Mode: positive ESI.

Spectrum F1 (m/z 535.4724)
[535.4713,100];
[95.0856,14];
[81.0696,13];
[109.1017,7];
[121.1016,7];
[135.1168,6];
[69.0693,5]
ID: Tentative composition C34H63O4+. Confidence 0.59. Elutes at 18.5 min.
Peak formulas, by exact mass: 69.0693 C5H9+; 81.0696 C6H9+; 95.0856 C7H11+; 109.1017 C8H13+; 121.1016 C9H13+; 135.1168 C10H15+; 535.4713 C34H63O4+ precursor

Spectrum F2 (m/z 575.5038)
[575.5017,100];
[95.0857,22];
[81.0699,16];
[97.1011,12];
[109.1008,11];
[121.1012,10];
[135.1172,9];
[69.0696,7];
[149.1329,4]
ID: The ion is C37H67O4+. Confidence 0.99. Elutes at 19.2 min.
Peak formulas, by exact mass: 69.0696 C5H9+; 81.0699 C6H9+; 95.0857 C7H11+; 97.1011 C7H13+; 109.1008 C8H13+; 121.1012 C9H13+; 135.1172 C10H15+; 149.1329 C11H17+; 575.5017 C37H67O4+ precursor

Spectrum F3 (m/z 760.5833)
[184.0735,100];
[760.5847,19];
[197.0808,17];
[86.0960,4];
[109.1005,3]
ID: Ion C42H83NO8P+, likely [M+H]+ of C42H82NO8P; structure open. Class: Glycerophospholipids. Confidence 0.95. Elutes at 23.1 min.
Peak formulas, by exact mass: 184.0735 C5H15NO4P+; 197.0808 C10H13O4+; 760.5847 C42H83NO8P+ precursor

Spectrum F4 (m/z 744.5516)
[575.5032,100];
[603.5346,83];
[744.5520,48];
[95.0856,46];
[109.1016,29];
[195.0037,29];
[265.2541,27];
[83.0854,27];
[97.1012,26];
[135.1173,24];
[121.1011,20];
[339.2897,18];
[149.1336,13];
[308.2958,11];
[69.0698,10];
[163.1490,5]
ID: Fragments are those of a phosphatidylethanolamine. Mass fits PE 36:2, C41H78NO8P, as [M+H]+. Elutes at 19.2 min.
Peak formulas, by exact mass: 69.0698 C5H9+; 83.0854 C6H11+; 95.0856 C7H11+; 97.1012 C7H13+; 109.1016 C8H13+; 121.1011 C9H13+; 135.1173 C10H15+; 163.1490 C12H19+; 308.2958 C20H38NO+; 339.2897 C21H39O3+; 575.5032 C37H67O4+; 603.5346 C39H71O4+; 744.5520 C41H79NO8P+ precursor

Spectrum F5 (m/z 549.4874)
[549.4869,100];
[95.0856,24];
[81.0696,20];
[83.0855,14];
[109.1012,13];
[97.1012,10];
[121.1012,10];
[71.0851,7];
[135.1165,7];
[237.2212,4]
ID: Tentative composition C35H65O4+. Confidence 0.66. Elutes at 19.0 min.
Peak formulas, by exact mass: 71.0851 C5H11+; 81.0696 C6H9+; 83.0855 C6H11+; 95.0856 C7H11+; 97.1012 C7H13+; 109.1012 C8H13+; 121.1012 C9H13+; 135.1165 C10H15+; 237.2212 C16H29O+; 549.4869 C35H65O4+ precursor

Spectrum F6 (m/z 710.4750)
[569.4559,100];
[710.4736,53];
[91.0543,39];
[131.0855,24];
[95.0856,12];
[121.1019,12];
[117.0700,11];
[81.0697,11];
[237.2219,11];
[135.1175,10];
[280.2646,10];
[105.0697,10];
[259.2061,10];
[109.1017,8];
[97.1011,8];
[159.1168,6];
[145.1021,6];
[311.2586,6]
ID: phosphatidylethanolamine; PE 34:5; C39H68NO8P; [M+H]+. Elutes at 19.8 min.
Peak formulas, by exact mass: 81.0697 C6H9+; 91.0543 C7H7+; 95.0856 C7H11+; 97.1011 C7H13+; 105.0697 C8H9+; 109.1017 C8H13+; 117.0700 C9H9+; 121.1019 C9H13+; 131.0855 C10H11+; 135.1175 C10H15+; 145.1021 C11H13+; 159.1168 C12H15+; 237.2219 C16H29O+; 259.2061 C18H27O+; 280.2646 C18H34NO+; 311.2586 C19H35O3+; 569.4559 C37H61O4+; 710.4736 C39H69NO8P+ precursor

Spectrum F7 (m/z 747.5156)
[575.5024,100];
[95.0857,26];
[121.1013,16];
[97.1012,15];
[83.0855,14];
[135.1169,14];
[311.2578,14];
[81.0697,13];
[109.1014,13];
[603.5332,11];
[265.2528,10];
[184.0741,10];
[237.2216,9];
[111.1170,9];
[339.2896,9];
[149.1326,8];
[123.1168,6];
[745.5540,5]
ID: Tentative composition C40H76O10P+. Elutes at 19.3 min.
Peak formulas, by exact mass: 81.0697 C6H9+; 83.0855 C6H11+; 95.0857 C7H11+; 97.1012 C7H13+; 109.1014 C8H13+; 111.1170 C8H15+; 121.1013 C9H13+; 123.1168 C9H15+; 135.1169 C10H15+; 149.1326 C11H17+; 237.2216 C16H29O+; 265.2528 C18H33O+; 311.2578 C19H35O3+; 339.2896 C21H39O3+; 575.5024 C37H67O4+; 603.5332 C39H71O4+

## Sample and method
Sample origin: Vibrio
Instrument: impact II
Run details: extract: Lyophilized; strain: Cn-5-10; medium: agar
Dataset: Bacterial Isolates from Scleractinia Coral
